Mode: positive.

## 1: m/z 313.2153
Strong, > 10 %: 81.070 [C6H9+], 91.054 [C7H7+], 93.071 [C7H9+], 105.071 [C8H9+], 117.069 [C9H9+ loss of C12H20O2], 119.086 [C9H11+ loss of C12H18O2], 137.095 [C9H13O+ loss of C12H16O], 141.070 [C11H9+ loss of C10H20O2], 143.084 [C11H11+ loss of C10H18O2], 147.079, 147.116 [C11H15+ loss of C10H14O2], 155.086 [C12H11+ loss of C9H18O2], 157.101 [C12H13+ loss of C9H16O2], 169.101 [C13H13+ loss of C8H16O2], 170.104, 171.117 [C13H15+ loss of C8H14O2], 173.129, 183.117 [C14H15+ loss of C7H14O2], 187.111 [C13H15O+ loss of C8H14O], 211.145, 215.126, 267.206.
Result: The ion is C21H29O2+. Estimated probability 0.98. Retention 341 s.
Chance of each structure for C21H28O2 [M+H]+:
dydrogesterone, CC(=O)C1CCC2C3C=CC4=CC(=O)CCC4(C)C3CCC12C, p=11%
not listed, p=89%

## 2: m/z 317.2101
Strong, > 10 %: 149.095 [C10H13O+ loss of C10H16O2], 163.110, 189.126, 215.142 [C15H19O+ loss of C5H10O2], 253.195 [C19H25+ loss of CH2O2 + H2O], 261.146, 271.205 [C19H27O+ loss of CH2O2], 272.208, 317.210 [C20H29O3+ (precursor)]. Weak, ≤ 10 %: 84.090, 107.086 [C8H11+], 139.075 [C8H11O2+ loss of C12H18O], 151.149, 153.090 [C9H13O2+ loss of C11H16O], 173.129, 197.131, 218.115, 229.158 [C16H21O+ loss of C4H8O2], 230.161, 243.211 [C18H27+ loss of C2H2O3], 273.212, 299.197.
Result: The ion is C20H29O3+. Estimated probability 1.00. Retention 341 s.
Chance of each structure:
CC(C)C1(O)C=C2C(=O)CC3C(C)(C(=O)O)CCCC3(C)C2CC1 as [M+H-H2O]+, p=18%
7-oxo-13-epi-pimara-8,15-dien-18-oic acid, C=CC1(C)CCC2=C(C1)C(=O)CC1C(C)(C(=O)O)CCCC21C as [M+H]+, p=9%
not listed, p=73%

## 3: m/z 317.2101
Strong, > 10 %: 55.054 [C4H7+], 69.035, 79.054 [C6H7+], 81.070 [C6H9+], 91.055 [C7H7+], 93.069 [C7H9+], 105.070 [C8H9+], 107.085 [C8H11+], 119.086 [C9H11+ loss of C11H18O3], 121.062, 131.085 [C10H11+ loss of C10H18O3], 145.100 [C11H13+ loss of C9H16O3], 147.117 [C11H15+ loss of C9H14O3], 149.095 [C10H13O+ loss of C10H16O2], 159.081 [C11H11O+ loss of C9H18O2], 159.115, 161.095 [C11H13O+ loss of C9H16O2], 161.134, 163.110 [C11H15O+ loss of C9H14O2], 173.097, 197.131, 214.134 [C15H18O+•].
Result: Likely formula C20H28O3 ([M+H]+, ion C20H29O3+). Estimated probability 0.75. Retention 343 s.

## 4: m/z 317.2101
Strong, > 10 %: 55.055 [C4H7+], 67.055 [C5H7+], 69.034 [C4H5O+], 69.070 [C5H9+], 79.053 [C6H7+], 81.069 [C6H9+], 91.053 [C7H7+], 93.070 [C7H9+], 94.071, 95.085 [C7H11+], 107.084 [C8H11+], 119.085 [C9H11+ loss of C11H18O3], 131.084, 145.102, 149.095 [C10H13O+ loss of C10H16O2], 159.079, 161.131, 163.110, 173.095, 183.117 [C14H15+ loss of C6H14O3], 197.130, 215.142 [C15H19O+ loss of C5H10O2].
Result: The ion is C20H29O3+. Estimated probability 0.99. Retention 349 s.

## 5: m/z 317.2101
Strong, > 10 %: 163.112 [C11H15O+ loss of C9H14O2], 215.141, 229.157 [C16H21O+ loss of C4H8O2], 271.205 [C19H27O+ loss of CH2O2], 272.207, 317.210 [C20H29O3+ (precursor)]. Weak, ≤ 10 %: 55.018 [C3H3O+], 55.054 [C4H7+], 119.085 [C9H11+ loss of C11H18O3], 125.097 [C8H13O+ loss of C12H16O2], 147.116 [C11H15+ loss of C9H14O3], 149.096 [C10H13O+ loss of C10H16O2], 187.110 [C13H15O+ loss of C7H14O2], 188.113, 189.127 [C13H17O+ loss of C7H12O2], 197.129, 201.127 [C14H17O+ loss of C6H12O2], 216.146, 243.210 [C18H27+ loss of C2H2O3], 253.190, 254.198, 299.196.
Result: The ion is C20H29O3+. Estimated probability 1.00. Retention 351 s.

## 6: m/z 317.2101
Strong, > 10 %: 55.018 [C3H3O+], 55.054 [C4H7+], 65.038 [C5H5+], 67.054 [C5H7+], 71.049 [C4H7O+], 77.038 [C6H5+], 79.054 [C6H7+], 81.070 [C6H9+], 91.053, 92.060, 93.069 [C7H9+], 95.084, 105.070 [C8H9+], 107.084 [C8H11+], 117.068, 119.084 [C9H11+ loss of C11H18O3], 129.069 [C10H9+ loss of C10H20O3], 132.077, 141.069 [C11H9+ loss of C9H20O3], 144.086, 145.102, 175.113.
Result: The ion is C20H29O3+. Estimated probability 1.00. Retention 353 s.

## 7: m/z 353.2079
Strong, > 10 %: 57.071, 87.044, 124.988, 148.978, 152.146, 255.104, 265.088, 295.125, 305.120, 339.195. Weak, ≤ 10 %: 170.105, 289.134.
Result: Unassigned. Retention 362 s.

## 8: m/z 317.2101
Strong, > 10 %: 55.054 [C4H7+], 67.054 [C5H7+], 77.036, 79.053 [C6H7+], 82.073, 91.054 [C7H7+], 93.069 [C7H9+], 94.072, 105.069 [C8H9+], 107.086 [C8H11+], 127.052, 128.060, 129.069 [C10H9+ loss of C10H20O3], 142.074, 147.109, 154.076, 156.093 [C12H12+•], 157.063, 173.094, 181.098, 185.097, 209.130.
Result: The ion is C20H29O3+. Estimated probability 1.00. Retention 363 s.

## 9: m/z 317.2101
Strong, > 10 %: 53.039 [C4H5+], 67.055 [C5H7+], 69.032, 77.038 [C6H5+], 78.040, 79.055, 81.070 [C6H9+], 91.054 [C7H7+], 92.055, 93.070 [C7H9+], 105.068, 106.072, 107.084, 108.052, 119.086, 132.078, 145.101 [C11H13+ loss of C9H16O3], 154.076 [C12H10+•], 180.087, 185.096 [C13H13O+ loss of C7H16O2], 191.083. Weak, ≤ 10 %: 56.057.
Result: The ion is C20H29O3+. Estimated probability 0.92. Retention 366 s.
Chance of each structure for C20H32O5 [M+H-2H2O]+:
PGI2, CCCCCC(O)C=CC1C(O)CC2OC(=CCCCC(=O)O)CC21, p=9%
PGD2 (LMFA03010004), CCCCCC(O)C=CC1C(=O)CC(O)C1CC=CCCCC(=O)O, p=3%
Prostaglandin H2, CCCCCC(O)C=CC1C2CC(OO2)C1CC=CCCCC(=O)O, p=3%
not listed, p=85%

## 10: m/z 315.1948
Strong, > 10 %: 69.070 [C5H9+], 91.054 [C7H7+], 107.085 [C8H11+], 117.068, 129.069 [C10H9+ loss of C10H18O3], 131.083, 143.084, 145.063, 147.080 [C10H11O+ loss of C10H16O2], 157.064 [C11H9O+ loss of C9H18O2], 159.116 [C12H15+ loss of C8H12O3], 171.080 [C12H11O+ loss of C8H16O2], 173.096 [C12H13O+ loss of C8H14O2], 187.110 [C13H15O+ loss of C7H12O2], 188.115, 199.111 [C14H15O+ loss of C6H12O2], 209.131 [C16H17+ loss of C4H10O3], 213.127 [C15H17O+ loss of C5H10O2], 214.133. Weak, ≤ 10 %: 81.068, 173.132, 215.131.
Result: Level 3: C20H26O3 | [M+H]+ | 1,4a-dimethyl-9-oxo-7-propan-2-yl-3,4,10,10a-tetrahydro-2H-phenanthrene-1-carboxylic acid or isomer | CC(C)c1ccc2c(c1)C(=O)CC1C(C)(C(=O)O)CCCC21C. Retention 367 s.

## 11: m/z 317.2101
Strong, > 10 %: 55.055 [C4H7+], 67.054 [C5H7+], 77.039 [C6H5+], 91.052, 92.062 [C7H8+•], 93.070 [C7H9+], 109.099, 115.053, 117.070 [C9H9+], 119.084, 128.062 [C10H8+•], 129.068, 130.070, 133.064 [C9H9O+ loss of C11H20O2], 133.104, 143.083, 146.069, 155.085 [C12H11+ loss of C8H18O3], 168.094 [C13H12+•], 171.114, 173.097, 184.116.
Result: The ion is C20H29O3+. Estimated probability 0.98. Retention 369 s.
Chance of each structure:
PGI2, CCCCCC(O)C=CC1C(O)CC2OC(=CCCCC(=O)O)CC21 as [M+H-2H2O]+, p=9%
15-deoxy-PGJ2, CCCCCC=CC=C1C(=O)C=CC1CC=CCCCC(=O)O as [M+H]+, p=4%
12-deoxy-J2-IsoP, CCCCCC=CCC=CC=C1C(=O)C=CC1CCCC(=O)O as [M+H]+, p=3%
not listed, p=84%

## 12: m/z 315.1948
Strong, > 10 %: 93.068, 96.089, 117.069 [C9H9+ loss of C11H18O3], 118.071, 120.055, 127.053, 129.070 [C10H9+ loss of C10H18O3], 131.085 [C10H11+ loss of C10H16O3], 145.065 [C10H9O+ loss of C10H18O2], 147.080 [C10H11O+ loss of C10H16O2], 149.096 [C10H13O+ loss of C10H14O2], 155.084, 157.064 [C11H9O+ loss of C9H18O2], 171.079, 172.085, 173.094, 173.132 [C13H17+ loss of C7H10O3], 183.116 [C14H15+ loss of C6H12O3], 187.111 [C13H15O+ loss of C7H12O2], 188.117, 199.111 [C14H15O+ loss of C6H12O2], 211.113.
Result: Likely formula C20H26O3 ([M+H]+, ion C20H27O3+). Estimated probability 0.91. Retention 370 s.

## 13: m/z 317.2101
Strong, > 10 %: 55.054 [C4H7+], 59.048 [C3H7O+], 67.054 [C5H7+], 69.033 [C4H5O+], 69.070 [C5H9+], 77.037, 81.069, 90.044, 91.053 [C7H7+], 92.058, 107.084, 109.098, 119.084, 128.931, 130.078 [C10H10+•], 141.068, 144.059, 145.064 [C10H9O+ loss of C10H20O2], 153.069 [C12H9+ loss of C8H20O3], 157.101 [C12H13+ loss of C8H16O3], 170.105, 180.084.
Result: The ion is C20H29O3+. Estimated probability 0.99. Retention 371 s.

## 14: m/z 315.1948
Strong, > 10 %: 187.111 [C13H15O+ loss of C7H12O2], 188.115, 315.195 [C20H27O3+ (precursor)]. Weak, ≤ 10 %: 58.064, 85.100, 102.090, 109.098, 123.116, 125.094, 149.093, 171.081 [C12H11O+ loss of C8H16O2], 172.083, 173.095 [C12H13O+ loss of C8H14O2], 199.110 [C14H15O+ loss of C6H12O2], 213.127 [C15H17O+ loss of C5H10O2], 225.159, 227.144 [C16H19O+ loss of C4H8O2], 227.178 [C17H23+ loss of C3H4O3], 253.190, 254.197, 269.189 [C19H25O+ loss of CH2O2], 271.204 [C19H27O+ loss of CO2].
Result: [M+H]+ of C20H26O3. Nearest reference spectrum 1,4a-dimethyl-9-oxo-7-propan-2-yl-3,4,10,10a-tetrahydro-2H-phenanthrene-1-carboxylic acid, CC(C)c1ccc2c(c1)C(=O)CC1C(C)(C(=O)O)CCCC21C; the fit is partial, so an isomer is as likely. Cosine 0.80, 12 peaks. Retention 372 s.

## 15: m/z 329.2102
Strong, > 10 %: 67.051, 77.039 [C6H5+], 82.074, 106.074, 115.060, 127.052, 128.061 [C10H8+•], 129.072, 131.084 [C10H11+ loss of C11H18O3], 142.078 [C11H10+•], 143.085 [C11H11+ loss of C10H18O3], 145.099, 148.054, 157.102 [C12H13+ loss of C9H16O3], 159.080 [C11H11O+ loss of C10H18O2], 168.094 [C13H12+•], 169.104, 170.105, 171.080 [C12H11O+ loss of C9H18O2], 185.097 [C13H13O+ loss of C8H16O2], 191.086, 193.100.
Result: The ion is C21H29O3+. Estimated probability 0.98. Retention 372 s.
Chance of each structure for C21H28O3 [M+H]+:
C#CC1(O)CCC2C3CC(O)C4=CC(=O)CCC4C3CCC21CC, p=9%
C#CC1(O)CCC2C3C(C)CC4=CC(=O)CCC4(O)C3CCC21C, p=8%
not listed, p=83%

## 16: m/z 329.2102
Strong, > 10 %: 95.085 [C7H11+], 147.113, 163.074, 175.110 [C12H15O+ loss of C9H14O2], 185.094, 201.126 [C14H17O+ loss of C7H12O2], 213.128 [C15H17O+ loss of C6H12O2], 223.149, 239.178 [C18H23+ loss of C3H6O3], 241.155, 269.171, 283.201, 284.210, 287.162 [C18H23O3+ loss of C3H6], 311.203, 329.211 [C21H29O3+ (precursor)]. Weak, ≤ 10 %: 201.077, 202.093, 202.152, 202.192, 203.107 [C13H15O2+ loss of C8H14O], 297.142.
Result: The ion is C21H29O3+. Estimated probability 0.92. Retention 374 s.
Chance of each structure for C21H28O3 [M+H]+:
CCC1(C(=O)O)CCCC2(C)c3ccc(C(C)C)cc3C(=O)CC12, p=30%
Cc1c(C(C)C)ccc2c1C(=O)CC1C(C)(C(=O)O)CCCC21C, p=12%
C=C1CC2C(C)(CO)C(=O)CCC2(C)c2cc(O)c(C(C)C)cc21, p=5%
not listed, p=53%

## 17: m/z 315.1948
Strong, > 10 %: 55.054 [C4H7+], 77.038 [C6H5+], 79.054 [C6H7+], 81.071 [C6H9+], 91.054 [C7H7+], 105.069 [C8H9+], 116.063, 117.069 [C9H9+ loss of C11H18O3], 118.071, 127.054 [C10H7+ loss of C10H20O3], 129.069 [C10H9+ loss of C10H18O3], 130.077 [C10H10+•], 131.047, 131.083, 142.075, 155.086 [C12H11+ loss of C8H16O3], 159.116 [C12H15+ loss of C8H12O3], 160.082, 167.083, 171.080 [C12H11O+ loss of C8H16O2], 180.092 [C14H12+•], 196.082.
Result: Likely formula C20H26O3 ([M+H]+, ion C20H27O3+). Estimated probability 0.86. Retention 376 s.

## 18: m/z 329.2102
Strong, > 10 %: 69.070 [C5H9+], 91.054 [C7H7+], 120.051, 121.065 [C8H9O+], 128.061, 143.083, 144.094, 169.100 [C13H13+ loss of C8H16O3], 171.080 [C12H11O+ loss of C9H18O2], 201.127 [C14H17O+ loss of C7H12O2], 204.112, 213.124, 223.151, 254.163, 329.213 [C21H29O3+ (precursor)]. Weak, ≤ 10 %: 105.071, 119.085 [C9H11+], 161.096 [C11H13O+ loss of C10H16O2], 185.097 [C13H13O+ loss of C8H16O2], 225.127 [C16H17O+ loss of C5H12O2], 227.144, 241.160.
Result: The ion is C21H29O3+. Estimated probability 0.91. Retention 377 s.
Chance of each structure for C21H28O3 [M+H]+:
Cc1c(C(C)C)ccc2c1C(=O)CC1C(C)(C(=O)O)CCCC21C, p=14%
not listed, p=86%

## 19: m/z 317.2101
Strong, > 10 %: 53.039 [C4H5+], 55.055 [C4H7+], 57.070 [C4H9+], 67.055 [C5H7+], 69.070 [C5H9+], 77.037, 79.053 [C6H7+], 81.069 [C6H9+], 91.054 [C7H7+], 93.070 [C7H9+], 95.086 [C7H11+], 105.069 [C8H9+], 119.085 [C9H11+ loss of C11H18O3], 121.064 [C8H9O+ loss of C12H20O2], 130.078 [C10H10+•], 133.100, 134.102, 143.083, 157.098, 160.932, 167.078, 213.117.
Result: Likely formula C20H28O3 ([M+H]+, ion C20H29O3+). Estimated probability 0.80. Retention 378 s.
Chance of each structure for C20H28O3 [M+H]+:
Hardwickic acid, CC1CCC2(C)C(C(=O)O)=CCCC2C1(C)CCc1ccoc1, p=6%
CC(C)c1ccc2c(c1)C(O)CC1C(C)(C(=O)O)CCCC21C, p=4%
not listed, p=90%

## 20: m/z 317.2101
Strong, > 10 %: 57.069 [C4H9+], 67.055 [C5H7+], 69.070 [C5H9+], 81.070 [C6H9+], 91.054 [C7H7+], 95.085 [C7H11+], 105.068, 107.084, 109.102 [C8H13+], 132.087, 133.100, 135.116 [C10H15+ loss of C10H14O3], 143.085 [C11H11+ loss of C9H18O3], 147.117 [C11H15+ loss of C9H14O3], 155.085 [C12H11+ loss of C8H18O3], 159.117 [C12H15+ loss of C8H14O3], 161.095 [C11H13O+ loss of C9H16O2], 171.118, 175.146, 183.118, 189.126 [C13H17O+ loss of C7H12O2], 201.088.
Result: The ion is C20H29O3+. Estimated probability 0.99. Retention 379 s.
Chance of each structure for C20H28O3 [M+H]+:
hydroxyretinoate, CC(C=CC1=C(C)C(O)CCC1(C)C)=CC=CC(C)=CC(=O)O, p=23%
CC(C=CC1=C(C)CC(O)CC1(C)C)=CC=CC(C)=CC(=O)O, p=3%
not listed, p=74%

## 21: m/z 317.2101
Strong, > 10 %: 53.039 [C4H5+], 55.053 [C4H7+], 67.054 [C5H7+], 77.038 [C6H5+], 79.053 [C6H7+], 81.070 [C6H9+], 91.054 [C7H7+], 93.069 [C7H9+], 95.086 [C7H11+], 96.089, 105.068, 107.083, 110.976, 117.068, 119.085 [C9H11+ loss of C11H18O3], 120.092 [C9H12+•], 129.068, 133.065 [C9H9O+ loss of C11H20O2], 143.085 [C11H11+ loss of C9H18O3], 149.096 [C10H13O+ loss of C10H16O2], 156.090, 159.076.
Result: The ion is C20H29O3+. Estimated probability 1.00. Retention 379 s.
Chance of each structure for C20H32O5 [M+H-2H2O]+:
PGI2, CCCCCC(O)C=CC1C(O)CC2OC(=CCCCC(=O)O)CC21, p=30%
Prostaglandin H2, CCCCCC(O)C=CC1C2CC(OO2)C1CC=CCCCC(=O)O, p=6%
not listed, p=64%

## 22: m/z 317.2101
Strong, > 10 %: 55.017 [C3H3O+], 55.054 [C4H7+], 69.070 [C5H9+], 81.069 [C6H9+], 83.085 [C6H11+], 91.053 [C7H7+], 93.068, 95.086 [C7H11+], 105.070 [C8H9+], 107.086 [C8H11+], 108.088, 109.100 [C8H13+], 121.099, 142.075, 145.099, 149.099, 155.083, 163.110, 165.127 [C11H17O+ loss of C9H12O2], 171.116 [C13H15+ loss of C7H14O3], 173.133 [C13H17+ loss of C7H12O3], 185.131.
Result: The ion is C20H29O3+. Estimated probability 0.97. Retention 380 s.

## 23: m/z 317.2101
Strong, > 10 %: 53.039 [C4H5+], 55.055 [C4H7+], 57.070 [C4H9+], 67.054 [C5H7+], 69.070 [C5H9+], 77.038 [C6H5+], 79.054 [C6H7+], 81.068, 91.055 [C7H7+], 95.086 [C7H11+], 105.069 [C8H9+], 107.083, 109.099, 117.068, 120.090, 129.065, 135.079, 141.069 [C11H9+ loss of C9H20O3], 161.095 [C11H13O+ loss of C9H16O2], 167.090, 168.094 [C13H12+•], 182.108 [C14H14+•].
Result: The ion is C20H29O3+. Estimated probability 0.99. Retention 380 s.
Chance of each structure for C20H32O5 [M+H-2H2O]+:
PGI2, CCCCCC(O)C=CC1C(O)CC2OC(=CCCCC(=O)O)CC21, p=9%
PGD2 (LMFA03010004), CCCCCC(O)C=CC1C(=O)CC(O)C1CC=CCCCC(=O)O, p=5%
not listed, p=86%

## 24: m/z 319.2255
Strong, > 10 %: 55.054 [C4H7+], 77.037, 79.054 [C6H7+], 81.069 [C6H9+], 82.072, 91.055 [C7H7+], 93.068, 105.069 [C8H9+], 107.084, 119.084, 121.063, 127.054 [C10H7+ loss of C10H24O3], 128.063, 131.079, 141.065, 147.083, 160.087 [C11H12O+•], 170.105, 171.117 [C13H15+ loss of C7H16O3], 197.135, 201.088, 232.089.
Result: The ion is C20H31O3+. Estimated probability 1.00. Retention 382 s.

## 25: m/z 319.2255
Strong, > 10 %: 55.054 [C4H7+], 57.069, 67.054 [C5H7+], 69.070 [C5H9+], 77.038 [C6H5+], 79.053, 81.069 [C6H9+], 91.054 [C7H7+], 93.069, 95.085 [C7H11+], 105.068, 108.057, 109.100 [C8H13+], 117.069 [C9H9+], 121.066, 128.940, 143.085 [C11H11+ loss of C9H20O3], 144.090, 156.092 [C12H12+•], 159.115, 203.142. Weak, ≤ 10 %: 119.084.
Result: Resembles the [M+H]+ spectrum of Oxandrolone (CC12COC(=O)CC1CCC1C2CCC2(C)C1CCC2(C)O, m/z 307.2268); the precursor differs by +C. (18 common, 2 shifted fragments) Ion C20H31O3+, neutral C20H30O3. The scaffold is a hypothesis. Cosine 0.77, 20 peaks. Retention 383 s.

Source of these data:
Organism or sample type: Tolypocladium inflatum
Mass spectrometer: 6545 Q-TOF LC/MS
Preparation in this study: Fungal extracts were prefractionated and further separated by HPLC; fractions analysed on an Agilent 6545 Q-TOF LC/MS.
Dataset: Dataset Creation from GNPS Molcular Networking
